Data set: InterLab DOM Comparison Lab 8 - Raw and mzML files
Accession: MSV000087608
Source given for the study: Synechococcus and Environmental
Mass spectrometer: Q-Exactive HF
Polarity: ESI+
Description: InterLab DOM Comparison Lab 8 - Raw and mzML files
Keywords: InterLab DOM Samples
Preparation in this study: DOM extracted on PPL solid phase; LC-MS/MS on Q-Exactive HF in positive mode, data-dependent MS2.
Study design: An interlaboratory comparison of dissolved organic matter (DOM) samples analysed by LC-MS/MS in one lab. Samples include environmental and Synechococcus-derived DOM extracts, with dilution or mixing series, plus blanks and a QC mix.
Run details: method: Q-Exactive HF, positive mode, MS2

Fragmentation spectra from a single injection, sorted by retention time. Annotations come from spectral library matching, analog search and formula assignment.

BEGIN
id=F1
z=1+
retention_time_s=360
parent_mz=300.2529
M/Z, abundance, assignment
172.1331, 100, C9H18NO2+
140.1069, 19, C8H14NO+
155.1066, 16, C9H15O2+
300.2528, 11, C17H34NO3+ precursor
95.0860, 9, C7H11+
283.1172, 5, 
265.1432, 5, 
283.1541, 4, 
97.1016, 4, 
97.0652, 4, 
128.1434, 3, 
123.0807, 3, 
81.0704, 3, 
254.1466, 2, 
113.0962, 2, 
137.0958, 2, 
282.1700, 2, 
END
Composition C17H34NO3+; not identified further.

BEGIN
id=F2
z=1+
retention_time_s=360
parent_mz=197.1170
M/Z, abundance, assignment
197.1172, 100, C11H17O3+ precursor
179.1066, 79, C11H15O2+
137.0961, 76, C9H13O+
119.0857, 75, C9H11+
165.0910, 52, C10H13O2+
135.1169, 26, C10H15+
133.1012, 25, C10H13+
151.1117, 24, C10H15O+
137.0597, 21, C8H9O2+
123.0806, 20, C8H11O+
109.1015, 20, C8H13+
161.0961, 20, C11H13O+
107.0858, 19, C8H11+
109.0651, 18, C7H9O+
147.0804, 16, C10H11O+
95.0859, 14, C7H11+
93.0704, 14, C7H9+
91.0547, 11, C7H7+
END
Composition C11H17O3+; not identified further.

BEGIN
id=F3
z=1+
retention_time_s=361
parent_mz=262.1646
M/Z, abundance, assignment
167.1066, 100, C10H15O2+
195.1016, 70, C11H15O3+
213.1121, 67, C11H17O4+
149.0961, 27, C10H13O+
181.1223, 24, C11H17O2+
227.1278, 23, C12H19O4+
209.1171, 20, C12H17O3+
216.1013, 18, 
244.0959, 15, 
177.0909, 12, C11H13O2+
131.0857, 10, C10H11+
245.1385, 10, C12H21O5+
121.1014, 9, C9H13+
221.1157, 7, 
107.0860, 6, C8H11+
111.0444, 6, C6H7O2+
139.1117, 5, C9H15O+
95.0860, 5, C7H11+
END
Composition C12H24NO5+; not identified further.

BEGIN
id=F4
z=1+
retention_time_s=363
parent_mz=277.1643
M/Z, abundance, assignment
125.0962, 100, C8H13O+
203.1278, 76, C10H19O4+
259.1540, 62, C13H23O5+
259.1328, 61, 
231.1380, 59, 
97.1016, 52, C7H13+
107.0858, 45, C8H11+
217.1220, 43, 
259.0959, 38, 
189.1120, 35, C9H17O4+
227.1277, 35, C12H19O4+
231.1015, 35, 
203.1068, 32, 
171.1166, 30, 
217.0858, 29, 
220.9062, 29, 
135.0805, 26, C9H11O+
189.0911, 26, C12H13O2+
END
C13H25O6+; most likely C13H24O6 as [M+H]+. No structure assigned.
Chance of each structure for C13H24O6 [M+H]+: 9-O-(2,3-dihydroxypropyl) 1-O-methyl nonanedioate, COC(=O)CCCCCCCC(=O)OCC(O)CO (in silico) (0.07) | something else (0.93)

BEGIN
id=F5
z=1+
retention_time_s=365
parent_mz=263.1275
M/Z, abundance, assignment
263.1260, 100, C15H19O4+ precursor
217.1223, 32, C14H17O2+
121.0650, 20, C8H9O+
151.0754, 17, C9H11O2+
235.1328, 13, C14H19O3+
203.1065, 13, C13H15O2+
245.1171, 11, C15H17O3+
189.1275, 8, C13H17O+
175.1118, 7, C12H15O+
199.1118, 7, C14H15O+
135.0805, 6, C9H11O+
105.0703, 6, C8H9+
189.0909, 6, C12H13O2+
171.1167, 6, C13H15+
161.0960, 5, C11H13O+
245.1530, 5, 
133.0648, 5, C9H9O+
157.1012, 5, C12H13+
END
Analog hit: Terrecyclic Acid | C=C1C(=O)CC2C3CCC(C(=O)O)C12CC3(C)C | [M+H]+ | delta +13.9793 | +O -H2. (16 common, 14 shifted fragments) Ion C15H19O4+, neutral C15H18O4. The formula is firmer than the structure.

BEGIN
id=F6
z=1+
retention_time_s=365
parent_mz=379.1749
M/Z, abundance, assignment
379.1740, 100, C20H27O7+ precursor
361.1640, 44, C20H25O6+
315.1585, 35, C19H23O4+
343.1538, 29, C20H23O5+
333.1685, 27, 
361.1272, 25, 
333.1323, 21, 
315.1232, 18, C18H19O5+
301.1431, 18, C18H21O4+
255.1377, 18, C17H19O2+
297.1478, 17, 
287.1277, 17, C17H19O4+
319.1530, 16, 
287.1635, 16, 
273.1480, 15, C17H21O3+
273.1116, 15, C16H17O4+
283.1327, 14, C18H19O3+
319.1168, 13, 
END
C20H27O7+; most likely C20H26O7 as [M+H]+. No structure assigned.

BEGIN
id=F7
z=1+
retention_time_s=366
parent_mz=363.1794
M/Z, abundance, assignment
347.1485, 100, C19H23O6+
319.1532, 66, 
329.1378, 60, C19H21O5+
301.1429, 58, C18H21O4+
347.1851, 49, 
259.1329, 40, C16H19O3+
287.1279, 39, C17H19O4+
305.1371, 36, 
273.1485, 33, C17H21O3+
329.1736, 31, 
241.1223, 30, C16H17O2+
255.1379, 30, C17H19O2+
347.1120, 28, 
231.1376, 26, C15H19O2+
187.1118, 26, C13H15O+
227.1064, 26, C15H15O2+
189.0911, 24, C12H13O2+
199.1117, 23, C14H15O+
END
Composition C20H27O6+; not identified further.

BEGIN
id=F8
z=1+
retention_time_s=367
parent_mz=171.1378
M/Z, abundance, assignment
95.0860, 100, C7H11+
153.1273, 52, C10H17O+
171.1380, 41, C10H19O2+ precursor
71.0498, 40, C4H7O+
109.1015, 35, C8H13+
135.1168, 29, C10H15+
107.0859, 20, C8H11+
93.0703, 19, C7H9+
69.0705, 17, C5H9+
81.0704, 13, C6H9+
83.0861, 13, C6H11+
89.0714, 12, 
148.0184, 12, 
111.1171, 10, C8H15+
67.0549, 10, C5H7+
97.0652, 9, C6H9O+
61.0291, 8, C2H5O2+
111.0807, 7, C7H11O+
END
C10H19O2+; most likely C10H18O2 as [M+H]+. No structure assigned.

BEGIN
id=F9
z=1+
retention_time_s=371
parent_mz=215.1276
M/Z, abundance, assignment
165.0909, 100, C10H13O2+
137.0961, 56, C9H13O+
197.1171, 35, C11H17O3+
155.1066, 20, C9H15O2+
123.0806, 19, C8H11O+
169.1222, 17, C10H17O2+
183.1015, 15, C10H15O3+
119.0857, 11, C9H11+
109.1015, 11, C8H13+
142.0040, 9, 
95.0860, 8, C7H11+
141.0004, 7, 
159.0306, 6, 
158.0270, 5, 
215.1273, 5, C11H19O4+ precursor
147.0803, 5, C10H11O+
95.0496, 4, C6H7O+
201.1119, 3, 
END
Composition C11H19O4+; not identified further.

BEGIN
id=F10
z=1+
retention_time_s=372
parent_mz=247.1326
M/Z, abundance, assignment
247.1324, 100, C15H19O3+ precursor
191.0701, 51, C11H11O3+
218.2404, 25, 
201.1272, 24, C14H17O+
229.1223, 24, C15H17O2+
180.1098, 18, 
187.1119, 18, C13H15O+
159.1167, 15, C12H15+
229.0857, 15, 
201.0909, 15, C13H13O2+
119.0858, 13, C9H11+
173.0958, 13, C12H13O+
124.0869, 13, 
159.0807, 12, C11H11O+
147.0804, 12, C10H11O+
173.1324, 11, C13H17+
145.1011, 11, C11H13+
212.1366, 11, 
END
Composition C15H19O3+; not identified further.

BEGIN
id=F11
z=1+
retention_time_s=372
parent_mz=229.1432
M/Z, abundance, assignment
193.1222, 100, C12H17O2+
147.1167, 41, C11H15+
179.1065, 41, C11H15O2+
229.1432, 40, C12H21O4+ precursor
151.1117, 35, C10H15O+
165.1273, 33, C11H17O+
211.1328, 31, C12H19O3+
133.1012, 27, C10H13+
99.0444, 12, C5H7O2+
93.0703, 12, C7H9+
175.1117, 9, C12H15O+
91.0547, 7, C7H7+
95.0496, 7, C6H7O+
119.0857, 6, C9H11+
107.0858, 6, C8H11+
137.0960, 5, C9H13O+
197.1171, 5, C11H17O3+
123.1169, 5, C9H15+
END
Composition C12H21O4+; not identified further.

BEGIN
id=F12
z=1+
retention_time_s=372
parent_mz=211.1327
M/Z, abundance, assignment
95.0495, 100, C6H7O+
179.1065, 72, C11H15O2+
193.1222, 63, C12H17O2+
137.0960, 48, C9H13O+
147.1167, 40, C11H15+
151.1116, 33, C10H15O+
165.1273, 31, C11H17O+
211.1327, 30, C12H19O3+ precursor
119.0857, 22, C9H11+
133.1012, 20, C10H13+
175.1116, 14, C12H15O+
97.0652, 12, C6H9O+
161.0959, 10, C11H13O+
105.0702, 10, C8H9+
135.0804, 9, C9H11O+
93.0703, 9, C7H9+
91.0547, 9, C7H7+
121.0650, 8, 
END
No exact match. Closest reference: Methyl jasmonate, CCC=CCC1C(=O)CCC1CC(=O)OC ([M+H]+ 225.1485), shifted by -14.0157 (-CH2). (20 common, 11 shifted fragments) So [M+H]+ of C12H18O3. Most simply one CH2 fewer (demethylated form or lower homolog), position undetermined. The scaffold is a hypothesis. Co-elutes with F11, which gives this ion as a fragment: possibly formed in the source.

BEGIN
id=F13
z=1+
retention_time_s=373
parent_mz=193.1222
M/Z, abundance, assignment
193.1223, 100, C12H17O2+ precursor
147.1168, 97, C11H15+
175.1117, 21, C12H15O+
165.1274, 20, C11H17O+
149.0961, 15, C10H13O+
119.0857, 15, C9H11+
105.0702, 14, C8H9+
133.1012, 9, C10H13+
131.0856, 8, C10H11+
91.0547, 7, C7H7+
157.1012, 5, C12H13+
107.9602, 4, 
97.0652, 4, C6H9O+
81.0704, 4, C6H9+
107.0859, 4, 
151.1117, 4, 
147.0804, 3, 
93.0703, 3, 
END
Composition C12H17O2+; not identified further. Co-elutes with F11, which gives this ion as a fragment: possibly formed in the source.

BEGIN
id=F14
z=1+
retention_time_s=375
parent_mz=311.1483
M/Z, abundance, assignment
265.1434, 100, C15H21O4+
311.1477, 85, C16H23O6+ precursor
233.1171, 82, C14H17O3+
293.1381, 57, C16H21O5+
205.1223, 41, C13H17O2+
125.0963, 37, C8H13O+
247.1326, 34, C15H19O3+
251.1278, 33, C14H19O4+
107.0859, 28, C8H11+
275.1274, 27, C16H19O4+
261.1122, 27, C15H17O4+
123.0806, 23, C8H11O+
187.1117, 23, C13H15O+
133.1013, 23, C10H13+
127.1117, 22, C8H15O+
215.1065, 22, C14H15O2+
109.1014, 22, C8H13+
191.1065, 21, C12H15O2+
END
C16H23O6+; most likely C16H22O6 as [M+H]+. No structure assigned.

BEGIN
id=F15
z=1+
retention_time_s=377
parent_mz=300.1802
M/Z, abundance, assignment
283.1537, 100, C15H23O5+
265.1433, 26, C15H21O4+
223.1328, 23, C13H19O3+
225.1120, 19, C12H17O4+
181.0859, 10, C10H13O3+
181.1222, 6, C11H17O2+
207.1015, 6, C12H15O3+
300.1802, 5, C15H26NO5+ precursor
113.0599, 5, C6H9O2+
107.0859, 4, C8H11+
205.1223, 4, 
247.1330, 4, 
125.0962, 3, 
153.0911, 3, 
123.0806, 2, 
129.0547, 2, 
END
C15H26NO5+; most likely C15H22O5 as [M+NH4]+. No structure assigned.

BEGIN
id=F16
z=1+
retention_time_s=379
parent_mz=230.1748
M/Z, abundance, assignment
212.1643, 100, C12H22NO2+
114.0915, 17, C6H12NO+
166.1590, 16, C11H20N+
149.1324, 14, C11H17+
195.1379, 10, C12H19O2+
167.1429, 8, C11H19O+
198.1487, 7, C11H20NO2+
184.1696, 7, C11H22NO+
216.0150, 6, 
83.0860, 5, C6H11+
213.1482, 5, C12H21O3+
194.1539, 4, C12H20NO+
177.1272, 4, C12H17O+
159.1168, 4, 
69.0705, 4, 
93.0703, 3, 
81.0704, 3, 
180.1097, 3, 
END
C12H24NO3+; most likely C12H23NO3 as [M+H]+. No structure assigned. Class: Fatty Acyls.
Chance of each structure for C12H23NO3 [M+H]+: 12-amino-12-oxododecanoic acid, NC(=O)CCCCCCCCCCC(=O)O (in silico) (0.21) | something else (0.79)

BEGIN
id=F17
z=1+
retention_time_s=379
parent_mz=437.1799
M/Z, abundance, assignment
437.1786, 100, C22H29O9+ precursor
419.1694, 53, C22H27O8+
373.1634, 32, 
391.1746, 32, C21H27O7+
341.1380, 27, C20H21O5+
419.1337, 26, 
419.2047, 24, 
355.1533, 24, 
401.1592, 23, C22H25O7+
359.1480, 20, 
373.1999, 19, 
391.1385, 18, C20H23O8+
295.1323, 18, C19H19O3+
313.1428, 18, 
355.1899, 17, 
187.1118, 17, C13H15O+
271.1329, 16, C17H19O3+
109.0651, 16, C7H9O+
END
Composition C22H29O9+; not identified further.

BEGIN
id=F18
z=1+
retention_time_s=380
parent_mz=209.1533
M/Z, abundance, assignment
109.1014, 100, C8H13+
149.1324, 13, C11H17+
191.1429, 13, C13H19O+
127.1118, 9, C8H15O+
209.1535, 7, C13H21O2+ precursor
121.1013, 6, C9H13+
173.1324, 5, C13H17+
67.0549, 5, C5H7+
107.0858, 5, C8H11+
151.1116, 4, C10H15O+
69.0705, 3, 
71.0498, 3, 
133.1012, 3, 
135.0804, 3, 
93.0703, 2, 
83.0497, 2, 
END
Composition C13H21O2+; not identified further.

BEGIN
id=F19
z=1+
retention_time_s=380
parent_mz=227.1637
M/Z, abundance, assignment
109.1014, 100, C8H13+
127.1118, 27, C8H15O+
149.1324, 25, C11H17+
191.1429, 21, C13H19O+
133.1012, 17, C10H13+
209.1535, 14, C13H21O2+
121.1013, 11, C9H13+
173.1324, 11, C13H17+
107.0858, 8, C8H11+
71.0498, 6, C4H7O+
93.0703, 5, C7H9+
85.0653, 5, C5H9O+
151.1116, 4, C10H15O+
83.0497, 4, 
135.0804, 4, 
147.1167, 3, 
95.0859, 2, 
67.0549, 2, 
END
C13H23O3+; most likely C13H22O3 as [M+H]+. No structure assigned.

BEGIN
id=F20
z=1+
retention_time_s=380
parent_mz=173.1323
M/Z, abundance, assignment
173.1324, 100, C13H17+ precursor
131.0856, 15, C10H11+
150.0141, 13, 
145.1011, 12, C11H13+
95.0860, 10, C7H11+
158.1090, 7, C12H14+•
122.0194, 5, 
74.0970, 3, 
117.1024, 3, 
119.0857, 2, C9H11+
132.0036, 2, 
117.0701, 2, C9H9+
81.0704, 2, C6H9+
109.1014, 2, C8H13+
67.0548, 2, C5H7+
105.0701, 1, C8H9+
145.0647, 1, 
145.0352, 1, 
END
Composition C13H17+; not identified further.
Chance of each structure: 4,6,7-trimethyl-1,2,3,4-tetrahydronaphthalen-1-ol, Cc1cc2c(cc1C)C(O)CCC2C as [M+H-H2O]+ (0.05) | 2,2,4,7-tetramethyl-1,3-dihydroinden-1-ol, Cc1ccc(C)c2c1CC(C)(C)C2O as [M+H-H2O]+ (0.04) | 1,1,6-Trimethyl-1,2-dihydronaphthalene, Cc1ccc2c(c1)C=CCC2(C)C as [M+H]+ (0.03) | something else (0.88)

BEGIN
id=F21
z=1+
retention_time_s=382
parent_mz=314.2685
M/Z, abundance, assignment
158.1176, 100, C8H16NO2+
114.1280, 28, C7H16N+
140.1069, 24, C8H14NO+
217.0480, 21, 
314.2692, 16, C18H36NO3+ precursor
169.0859, 16, C9H13O3+
95.0860, 10, C7H11+
109.0653, 7, C7H9O+
297.1336, 6, 
279.1231, 5, 
97.1017, 5, C7H13+
297.1691, 5, 
261.1481, 4, 
109.1015, 4, 
123.0806, 3, 
217.0608, 3, 
113.0601, 3, 
301.6966, 3, 
END
Composition C18H36NO3+; not identified further.

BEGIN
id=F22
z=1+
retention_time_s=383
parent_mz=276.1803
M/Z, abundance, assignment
195.1379, 100, C12H19O2+
163.1116, 98, C11H15O+
244.0968, 85, 
209.1172, 73, C12H17O3+
241.1429, 55, C13H21O4+
235.1304, 45, 
191.1066, 35, C12H15O2+
111.0443, 35, C6H7O2+
216.1012, 34, 
181.1222, 32, C11H17O2+
227.1277, 26, C12H19O4+
125.0599, 26, C7H9O2+
176.1435, 21, C12H18N+
259.0733, 20, 
85.0653, 20, C5H9O+
121.1014, 19, C9H13+
223.1328, 15, C13H19O3+
111.0808, 14, C7H11O+
END
Composition C13H26NO5+; not identified further.

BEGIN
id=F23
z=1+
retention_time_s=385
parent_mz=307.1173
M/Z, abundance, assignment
217.0494, 100, C12H9O4+
289.1067, 59, C16H17O5+
307.1171, 45, C16H19O6+ precursor
289.1428, 8, 
218.0875, 7, 
261.1482, 6, 
289.1792, 5, 
243.1377, 5, 
247.1329, 4, 
173.0960, 4, 
229.1222, 3, 
55.0549, 3, 
83.0497, 3, 
271.1325, 3, 
215.1063, 3, 
201.1270, 3, 
201.0912, 3, 
187.1118, 3, 
END
C16H19O6+; most likely C16H18O6 as [M+H]+. No structure assigned.

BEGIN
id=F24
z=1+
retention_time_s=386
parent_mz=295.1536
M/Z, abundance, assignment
295.1528, 100, C16H23O5+ precursor
277.1431, 52, C16H21O4+
217.1224, 26, C14H17O2+
249.1485, 25, C15H21O3+
235.1324, 25, C14H19O3+
231.1379, 21, C15H19O2+
277.1075, 19, 
259.1327, 19, C16H19O3+
209.1171, 19, C12H17O3+
123.0806, 18, C8H11O+
189.1272, 17, C13H17O+
161.0960, 16, C11H13O+
95.0859, 16, C7H11+
175.1118, 15, C12H15O+
249.1133, 15, C14H17O4+
189.0911, 15, C12H13O2+
151.1115, 15, C10H15O+
121.1013, 15, C9H13+
END
C16H23O5+; most likely C16H22O5 as [M+H]+. No structure assigned.

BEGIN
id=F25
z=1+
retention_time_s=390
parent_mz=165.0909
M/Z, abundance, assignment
119.0857, 100, C9H11+
137.0961, 52, C9H13O+
165.0910, 34, C10H13O2+ precursor
147.0804, 26, C10H11O+
91.0547, 21, C7H7+
93.0703, 4, C7H9+
105.0702, 4, C8H9+
123.0806, 4, 
109.1015, 4, 
129.0699, 2, 
95.0860, 2, 
67.0549, 2, 
END
Composition C10H13O2+; not identified further.

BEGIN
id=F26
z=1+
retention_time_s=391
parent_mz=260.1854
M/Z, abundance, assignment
225.1484, 100, C13H21O3+
197.1536, 42, C12H21O2+
161.0808, 19, C7H13O4+
193.1225, 18, C12H17O2+
109.0651, 14, C7H9O+
151.1116, 10, C10H15O+
111.0442, 9, C6H7O2+
147.1169, 9, C11H15+
129.0548, 9, C6H9O3+
143.0702, 7, C7H11O3+
211.1329, 6, C12H19O3+
81.0704, 6, C6H9+
161.1323, 6, C12H17+
147.0651, 6, C6H11O4+
220.9042, 6, 
220.9213, 5, 
115.0754, 5, C6H11O2+
243.1590, 5, C13H23O4+
END
Composition C13H26NO4+; not identified further.

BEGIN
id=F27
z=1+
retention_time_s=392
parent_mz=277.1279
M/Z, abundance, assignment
157.0495, 100, C7H9O4+
133.0495, 11, C5H9O4+
203.0913, 9, C9H15O5+
129.0183, 5, C5H5O4+
217.8289, 4, 
105.0185, 4, C3H5O4+
259.1325, 4, 
231.1380, 3, 
217.1221, 3, 
139.0025, 2, 
END
Putatively Triethyl citrate (C12H20O7, [M+H]+): CCOC(=O)CC(O)(CC(=O)OCC)C(=O)OCC A positional isomer or stereoisomer could give the same spectrum. Belongs to Organic acids and derivatives > Carboxylic acids and derivatives.

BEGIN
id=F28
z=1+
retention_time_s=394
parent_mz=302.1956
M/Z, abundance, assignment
235.1328, 100, C14H19O3+
267.1589, 87, C15H23O4+
95.0495, 63, C6H7O+
217.1220, 42, C14H17O2+
177.0909, 31, 
249.1488, 29, C15H21O3+
188.0916, 27, C8H14NO4+
220.9113, 23, 
175.1117, 21, C12H15O+
209.1171, 19, C12H17O3+
189.1273, 17, C13H17O+
207.1380, 17, C13H19O2+
285.1332, 14, 
132.0292, 13, 
142.0863, 12, 
253.1436, 12, C14H21O4+
113.0600, 11, C6H9O2+
99.0445, 11, C5H7O2+
END
Composition C15H28NO5+; not identified further.

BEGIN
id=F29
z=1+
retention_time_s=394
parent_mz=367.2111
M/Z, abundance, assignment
349.2006, 100, C20H29O5+
321.2057, 48, C19H29O4+
303.1950, 38, C19H27O3+
319.1902, 19, C19H27O4+
285.1846, 11, C19H25O2+
331.1900, 11, C20H27O4+
367.2112, 10, C20H31O6+ precursor
275.2000, 6, C18H27O2+
349.1659, 6, 
189.1273, 5, C13H17O+
331.1551, 4, 
107.0858, 4, C8H11+
257.1902, 4, C18H25O+
145.1012, 4, C11H13+
159.1169, 4, C12H15+
303.1616, 4, 
161.0960, 4, 
133.0648, 4, 
END
C20H31O6+; most likely C20H30O6 as [M+H]+. No structure assigned.
